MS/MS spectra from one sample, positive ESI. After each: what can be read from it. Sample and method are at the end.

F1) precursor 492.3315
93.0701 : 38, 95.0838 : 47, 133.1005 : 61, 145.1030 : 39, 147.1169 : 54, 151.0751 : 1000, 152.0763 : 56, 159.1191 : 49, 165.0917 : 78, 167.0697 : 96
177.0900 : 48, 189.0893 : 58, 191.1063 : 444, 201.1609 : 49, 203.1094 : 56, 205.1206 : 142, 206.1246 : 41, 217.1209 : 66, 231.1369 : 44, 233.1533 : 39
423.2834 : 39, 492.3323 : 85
Ion C28H46NO6+, likely [M+NH4]+ of C28H42O6; structure open. It comes off at 7.2 min.
Annotated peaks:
  492.3323 = C28H46NO6+ precursor
  231.1369 = C15H19O2+
  217.1209 = C14H17O2+
  191.1063 = C12H15O2+
  177.0900 = C11H13O2+
  167.0697 = C9H11O3+
  151.0751 = C9H11O2+
  147.1169 = C11H15+

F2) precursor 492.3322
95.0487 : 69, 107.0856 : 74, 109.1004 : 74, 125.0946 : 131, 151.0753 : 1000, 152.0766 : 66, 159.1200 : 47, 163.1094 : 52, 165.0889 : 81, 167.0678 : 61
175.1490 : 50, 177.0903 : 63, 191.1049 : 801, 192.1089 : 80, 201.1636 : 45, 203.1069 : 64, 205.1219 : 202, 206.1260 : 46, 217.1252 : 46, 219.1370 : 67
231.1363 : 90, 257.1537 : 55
Ion C28H46NO6+, likely [M+NH4]+ of C28H42O6; structure open. It comes off at 7.2 min.
Annotated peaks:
  257.1537 = C17H21O2+
  219.1370 = C14H19O2+
  205.1219 = C13H17O2+
  203.1069 = C13H15O2+
  201.1636 = C15H21+
  177.0903 = C11H13O2+
  151.0753 = C9H11O2+
  109.1004 = C8H13+
  107.0856 = C8H11+
  95.0487 = C6H7O+

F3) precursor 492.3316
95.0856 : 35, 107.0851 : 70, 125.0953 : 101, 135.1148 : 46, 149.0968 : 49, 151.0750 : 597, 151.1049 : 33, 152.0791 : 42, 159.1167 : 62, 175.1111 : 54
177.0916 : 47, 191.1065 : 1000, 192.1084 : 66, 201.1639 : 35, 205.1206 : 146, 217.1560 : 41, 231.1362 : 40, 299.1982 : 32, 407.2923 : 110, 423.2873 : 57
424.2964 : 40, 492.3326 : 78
Ion C28H46NO6+, likely [M+NH4]+ of C28H42O6; structure open. It comes off at 7.1 min.
Annotated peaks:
  492.3326 = C28H46NO6+ precursor
  191.1065 = C12H15O2+
  177.0916 = C11H13O2+
  175.1111 = C12H15O+
  159.1167 = C12H15+
  151.0750 = C9H11O2+
  125.0953 = C8H13O+
  107.0851 = C8H11+

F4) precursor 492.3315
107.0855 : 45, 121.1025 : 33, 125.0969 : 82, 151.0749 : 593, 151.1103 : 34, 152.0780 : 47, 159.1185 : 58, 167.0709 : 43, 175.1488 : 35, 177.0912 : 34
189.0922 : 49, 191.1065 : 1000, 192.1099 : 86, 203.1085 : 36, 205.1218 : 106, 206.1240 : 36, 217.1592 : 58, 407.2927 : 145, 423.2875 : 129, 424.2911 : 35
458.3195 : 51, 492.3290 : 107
Ion C28H46NO6+, likely [M+NH4]+ of C28H42O6; structure open. It comes off at 7.1 min.
Annotated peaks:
  492.3290 = C28H46NO6+ precursor
  205.1218 = C13H17O2+
  191.1065 = C12H15O2+
  151.0749 = C9H11O2+
  107.0855 = C8H11+

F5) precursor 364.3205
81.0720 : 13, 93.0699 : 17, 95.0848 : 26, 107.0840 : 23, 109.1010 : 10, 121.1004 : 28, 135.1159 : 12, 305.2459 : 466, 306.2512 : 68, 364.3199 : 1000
Ion C23H42NO2+, likely [M]+ of C23H42NO2; structure open. Likely class: Organonitrogen compounds. It comes off at 6.9 min.
Annotated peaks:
  364.3199 = C23H42NO2+ precursor
  305.2459 = C20H33O2+ loss of C3H9N
  95.0848 = C7H11+

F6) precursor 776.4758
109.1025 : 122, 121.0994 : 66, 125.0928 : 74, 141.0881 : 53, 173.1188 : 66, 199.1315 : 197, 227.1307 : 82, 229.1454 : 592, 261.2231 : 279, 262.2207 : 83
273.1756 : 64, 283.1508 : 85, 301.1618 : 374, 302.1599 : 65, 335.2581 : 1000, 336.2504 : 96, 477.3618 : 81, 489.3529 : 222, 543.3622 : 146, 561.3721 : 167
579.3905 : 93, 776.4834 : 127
No annotation. It comes off at 7.1 min.

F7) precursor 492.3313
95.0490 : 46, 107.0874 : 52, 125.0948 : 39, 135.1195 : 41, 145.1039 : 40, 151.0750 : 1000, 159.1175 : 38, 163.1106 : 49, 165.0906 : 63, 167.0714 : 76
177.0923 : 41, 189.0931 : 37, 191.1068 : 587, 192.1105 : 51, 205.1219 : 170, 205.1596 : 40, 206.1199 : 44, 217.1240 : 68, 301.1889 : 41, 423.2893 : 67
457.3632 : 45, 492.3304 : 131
Ion C28H46NO6+, likely [M+NH4]+ of C28H42O6; structure open. It comes off at 7.2 min.
Annotated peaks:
  492.3304 = C28H46NO6+ precursor
  205.1219 = C13H17O2+
  191.1068 = C12H15O2+
  165.0906 = C10H13O2+
  163.1106 = C11H15O+
  151.0750 = C9H11O2+
  95.0490 = C6H7O+

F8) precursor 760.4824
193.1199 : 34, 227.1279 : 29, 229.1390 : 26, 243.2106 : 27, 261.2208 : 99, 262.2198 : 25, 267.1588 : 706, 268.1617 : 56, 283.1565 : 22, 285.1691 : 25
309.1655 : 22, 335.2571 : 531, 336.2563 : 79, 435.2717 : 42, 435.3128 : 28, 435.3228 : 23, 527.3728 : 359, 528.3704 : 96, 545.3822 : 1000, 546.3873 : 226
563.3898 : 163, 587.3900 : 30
Unassigned. It comes off at 6.9 min.

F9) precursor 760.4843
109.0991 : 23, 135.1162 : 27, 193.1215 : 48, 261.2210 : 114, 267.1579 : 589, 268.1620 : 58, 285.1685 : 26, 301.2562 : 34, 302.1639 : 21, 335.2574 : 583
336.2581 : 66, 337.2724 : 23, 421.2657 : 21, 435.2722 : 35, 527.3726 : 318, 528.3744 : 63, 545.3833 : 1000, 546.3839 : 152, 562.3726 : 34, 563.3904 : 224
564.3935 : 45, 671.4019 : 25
Unknown. It comes off at 7.0 min.

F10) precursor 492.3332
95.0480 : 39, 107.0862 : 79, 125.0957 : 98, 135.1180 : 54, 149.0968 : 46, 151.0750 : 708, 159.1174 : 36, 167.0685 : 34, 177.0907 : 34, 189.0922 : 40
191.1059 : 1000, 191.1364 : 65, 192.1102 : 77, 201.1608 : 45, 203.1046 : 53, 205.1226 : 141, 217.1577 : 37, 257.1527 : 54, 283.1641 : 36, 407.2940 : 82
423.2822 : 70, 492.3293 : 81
Ion C28H46NO6+, likely [M+NH4]+ of C28H42O6; structure open. It comes off at 7.1 min.
Annotated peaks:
  492.3293 = C28H46NO6+ precursor
  257.1527 = C17H21O2+
  205.1226 = C13H17O2+
  191.1059 = C12H15O2+
  151.0750 = C9H11O2+
  125.0957 = C8H13O+
  107.0862 = C8H11+

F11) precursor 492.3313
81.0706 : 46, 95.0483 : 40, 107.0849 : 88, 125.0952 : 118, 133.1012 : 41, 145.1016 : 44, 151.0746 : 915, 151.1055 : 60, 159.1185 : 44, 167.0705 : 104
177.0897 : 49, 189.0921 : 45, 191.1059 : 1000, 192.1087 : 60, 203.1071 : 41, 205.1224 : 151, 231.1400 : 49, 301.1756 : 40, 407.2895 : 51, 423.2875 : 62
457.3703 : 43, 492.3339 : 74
Ion C28H46NO6+, likely [M+NH4]+ of C28H42O6; structure open. It comes off at 7.2 min.
Annotated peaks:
  492.3339 = C28H46NO6+ precursor
  205.1224 = C13H17O2+
  203.1071 = C13H15O2+
  191.1059 = C12H15O2+
  177.0897 = C11H13O2+
  167.0705 = C9H11O3+
  151.0746 = C9H11O2+
  145.1016 = C11H13+
  125.0952 = C8H13O+
  107.0849 = C8H11+
  81.0706 = C6H9+

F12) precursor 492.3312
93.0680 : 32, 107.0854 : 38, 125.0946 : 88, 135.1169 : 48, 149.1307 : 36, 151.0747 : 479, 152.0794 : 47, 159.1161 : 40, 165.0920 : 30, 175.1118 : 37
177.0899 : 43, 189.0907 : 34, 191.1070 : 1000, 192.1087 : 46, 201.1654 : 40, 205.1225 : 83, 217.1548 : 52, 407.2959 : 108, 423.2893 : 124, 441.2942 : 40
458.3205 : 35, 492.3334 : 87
Ion C28H46NO6+, likely [M+NH4]+ of C28H42O6; structure open. It comes off at 7.0 min.
Annotated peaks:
  492.3334 = C28H46NO6+ precursor
  205.1225 = C13H17O2+
  191.1070 = C12H15O2+
  177.0899 = C11H13O2+
  151.0747 = C9H11O2+

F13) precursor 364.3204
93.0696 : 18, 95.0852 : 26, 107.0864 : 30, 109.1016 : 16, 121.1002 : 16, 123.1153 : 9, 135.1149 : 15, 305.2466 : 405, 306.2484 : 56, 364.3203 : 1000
Ion C23H42NO2+, likely [M]+ of C23H42NO2; structure open. Likely class: Organonitrogen compounds. It comes off at 6.8 min.
Annotated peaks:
  364.3203 = C23H42NO2+ precursor
  305.2466 = C20H33O2+ loss of C3H9N
  95.0852 = C7H11+
  93.0696 = C7H9+

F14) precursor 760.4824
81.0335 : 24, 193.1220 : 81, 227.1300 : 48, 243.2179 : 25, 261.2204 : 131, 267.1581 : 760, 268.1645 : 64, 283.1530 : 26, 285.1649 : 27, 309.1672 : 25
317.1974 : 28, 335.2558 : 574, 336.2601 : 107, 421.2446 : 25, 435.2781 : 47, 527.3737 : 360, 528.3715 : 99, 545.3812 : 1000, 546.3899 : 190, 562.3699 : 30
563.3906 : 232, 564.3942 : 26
Unassigned. It comes off at 7.0 min.

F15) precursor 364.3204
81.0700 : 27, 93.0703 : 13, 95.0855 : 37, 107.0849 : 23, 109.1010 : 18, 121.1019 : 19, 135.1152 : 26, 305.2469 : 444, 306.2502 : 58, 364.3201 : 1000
Ion C23H42NO2+, likely [M]+ of C23H42NO2; structure open. Likely class: Organonitrogen compounds. It comes off at 6.8 min.
Annotated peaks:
  364.3201 = C23H42NO2+ precursor
  305.2469 = C20H33O2+ loss of C3H9N
  109.1010 = C8H13+
  107.0849 = C8H11+
  95.0855 = C7H11+
  81.0700 = C6H9+

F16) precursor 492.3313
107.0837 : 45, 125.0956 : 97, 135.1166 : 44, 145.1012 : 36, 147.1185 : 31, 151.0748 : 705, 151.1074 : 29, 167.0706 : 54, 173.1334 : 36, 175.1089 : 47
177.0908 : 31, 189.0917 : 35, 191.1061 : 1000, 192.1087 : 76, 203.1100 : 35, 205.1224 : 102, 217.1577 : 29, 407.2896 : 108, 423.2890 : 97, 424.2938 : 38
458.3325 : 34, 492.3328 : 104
Ion C28H46NO6+, likely [M+NH4]+ of C28H42O6; structure open. It comes off at 7.1 min.
Annotated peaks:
  492.3328 = C28H46NO6+ precursor
  205.1224 = C13H17O2+
  191.1061 = C12H15O2+
  167.0706 = C9H11O3+
  151.0748 = C9H11O2+
  125.0956 = C8H13O+

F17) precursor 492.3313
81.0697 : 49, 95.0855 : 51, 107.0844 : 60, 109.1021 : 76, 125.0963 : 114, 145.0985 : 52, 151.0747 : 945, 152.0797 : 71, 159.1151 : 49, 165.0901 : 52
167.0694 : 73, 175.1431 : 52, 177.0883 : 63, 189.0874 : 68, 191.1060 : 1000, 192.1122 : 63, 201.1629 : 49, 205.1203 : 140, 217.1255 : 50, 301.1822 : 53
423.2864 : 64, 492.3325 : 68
Ion C28H46NO6+, likely [M+NH4]+ of C28H42O6; structure open. It comes off at 7.1 min.
Annotated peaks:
  492.3325 = C28H46NO6+ precursor
  201.1629 = C15H21+
  191.1060 = C12H15O2+
  167.0694 = C9H11O3+
  165.0901 = C10H13O2+
  151.0747 = C9H11O2+
  125.0963 = C8H13O+
  107.0844 = C8H11+
  95.0855 = C7H11+
  81.0697 = C6H9+

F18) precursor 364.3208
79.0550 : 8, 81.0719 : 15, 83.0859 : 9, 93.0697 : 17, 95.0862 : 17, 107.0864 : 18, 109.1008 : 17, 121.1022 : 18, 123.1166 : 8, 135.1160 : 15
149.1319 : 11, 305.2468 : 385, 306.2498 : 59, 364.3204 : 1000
Ion C23H42NO2+, likely [M]+ of C23H42NO2; structure open. Likely class: Organonitrogen compounds. It comes off at 6.8 min.
Annotated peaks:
  364.3204 = C23H42NO2+ precursor
  305.2468 = C20H33O2+ loss of C3H9N
  109.1008 = C8H13+
  95.0862 = C7H11+
  93.0697 = C7H9+

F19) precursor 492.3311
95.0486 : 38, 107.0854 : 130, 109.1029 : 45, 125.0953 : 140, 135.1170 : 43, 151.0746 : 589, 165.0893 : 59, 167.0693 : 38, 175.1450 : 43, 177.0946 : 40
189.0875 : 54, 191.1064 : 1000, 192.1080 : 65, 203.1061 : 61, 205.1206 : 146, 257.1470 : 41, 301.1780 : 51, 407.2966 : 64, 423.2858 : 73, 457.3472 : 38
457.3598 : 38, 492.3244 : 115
Ion C28H46NO6+, likely [M+NH4]+ of C28H42O6; structure open. It comes off at 7.1 min.
Annotated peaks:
  301.1780 = C19H25O3+
  203.1061 = C13H15O2+
  191.1064 = C12H15O2+
  151.0746 = C9H11O2+
  125.0953 = C8H13O+
  107.0854 = C8H11+

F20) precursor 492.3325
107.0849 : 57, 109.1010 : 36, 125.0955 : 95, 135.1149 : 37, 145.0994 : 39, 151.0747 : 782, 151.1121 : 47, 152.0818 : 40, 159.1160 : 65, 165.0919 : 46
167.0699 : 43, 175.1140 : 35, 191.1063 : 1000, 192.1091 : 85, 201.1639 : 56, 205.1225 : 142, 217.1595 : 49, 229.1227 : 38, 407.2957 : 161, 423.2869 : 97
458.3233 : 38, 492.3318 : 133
Ion C28H46NO6+, likely [M+NH4]+ of C28H42O6; structure open. It comes off at 7.1 min.
Annotated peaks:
  492.3318 = C28H46NO6+ precursor
  205.1225 = C13H17O2+
  201.1639 = C15H21+
  191.1063 = C12H15O2+
  167.0699 = C9H11O3+
  159.1160 = C12H15+
  151.1121 = C10H15O+
  151.0747 = C9H11O2+
  125.0955 = C8H13O+
  107.0849 = C8H11+

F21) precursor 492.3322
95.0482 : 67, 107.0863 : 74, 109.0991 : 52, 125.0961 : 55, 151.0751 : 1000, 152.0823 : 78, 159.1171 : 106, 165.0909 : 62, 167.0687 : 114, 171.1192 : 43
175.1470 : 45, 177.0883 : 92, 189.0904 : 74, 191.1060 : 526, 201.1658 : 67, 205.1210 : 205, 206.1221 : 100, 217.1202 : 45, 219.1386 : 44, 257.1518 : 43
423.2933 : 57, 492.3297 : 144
Ion C28H46NO6+, likely [M+NH4]+ of C28H42O6; structure open. It comes off at 7.2 min.
Annotated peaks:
  492.3297 = C28H46NO6+ precursor
  205.1210 = C13H17O2+
  191.1060 = C12H15O2+
  189.0904 = C12H13O2+
  175.1470 = C13H19+
  165.0909 = C10H13O2+
  159.1171 = C12H15+
  151.0751 = C9H11O2+
  125.0961 = C8H13O+
  95.0482 = C6H7O+

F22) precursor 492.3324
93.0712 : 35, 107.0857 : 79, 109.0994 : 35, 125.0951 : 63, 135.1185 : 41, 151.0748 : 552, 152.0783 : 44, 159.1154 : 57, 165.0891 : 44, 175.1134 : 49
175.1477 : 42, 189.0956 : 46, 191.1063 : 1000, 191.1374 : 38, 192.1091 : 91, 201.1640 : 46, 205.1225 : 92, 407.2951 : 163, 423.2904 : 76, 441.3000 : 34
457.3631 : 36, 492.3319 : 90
Ion C28H46NO6+, likely [M+NH4]+ of C28H42O6; structure open. It comes off at 7.0 min.
Annotated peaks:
  492.3319 = C28H46NO6+ precursor
  205.1225 = C13H17O2+
  201.1640 = C15H21+
  191.1063 = C12H15O2+
  175.1477 = C13H19+
  151.0748 = C9H11O2+
  125.0951 = C8H13O+
  107.0857 = C8H11+

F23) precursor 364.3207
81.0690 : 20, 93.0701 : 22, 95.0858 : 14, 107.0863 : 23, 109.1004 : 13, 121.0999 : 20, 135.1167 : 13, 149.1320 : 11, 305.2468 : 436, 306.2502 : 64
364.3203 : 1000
Ion C23H42NO2+, likely [M]+ of C23H42NO2; structure open. Likely class: Organonitrogen compounds. It comes off at 6.8 min.
Annotated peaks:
  364.3203 = C23H42NO2+ precursor
  305.2468 = C20H33O2+ loss of C3H9N
  93.0701 = C7H9+
  81.0690 = C6H9+

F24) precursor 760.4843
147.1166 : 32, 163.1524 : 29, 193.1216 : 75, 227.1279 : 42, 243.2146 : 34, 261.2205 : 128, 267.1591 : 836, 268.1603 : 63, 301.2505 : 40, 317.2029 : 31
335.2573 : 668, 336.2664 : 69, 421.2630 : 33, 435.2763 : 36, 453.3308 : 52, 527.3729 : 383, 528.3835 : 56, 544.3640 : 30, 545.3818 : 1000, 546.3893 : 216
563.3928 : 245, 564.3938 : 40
No confident match or formula. It comes off at 7.0 min.

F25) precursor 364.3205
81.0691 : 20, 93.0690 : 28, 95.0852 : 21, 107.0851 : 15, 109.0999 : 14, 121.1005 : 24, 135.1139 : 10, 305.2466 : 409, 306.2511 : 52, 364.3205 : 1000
Ion C23H42NO2+, likely [M]+ of C23H42NO2; structure open. Likely class: Organonitrogen compounds. It comes off at 6.8 min.
Annotated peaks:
  364.3205 = C23H42NO2+ precursor
  305.2466 = C20H33O2+ loss of C3H9N
  95.0852 = C7H11+
  93.0690 = C7H9+
  81.0691 = C6H9+

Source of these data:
Sample origin: Euphorbia hirta
Instrument: Maxis II q-TOF
Preparation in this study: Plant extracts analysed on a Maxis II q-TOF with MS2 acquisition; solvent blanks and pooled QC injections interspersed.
Data set: Various plant parts
Keywords: Euphorbia, LC-MS
Accession: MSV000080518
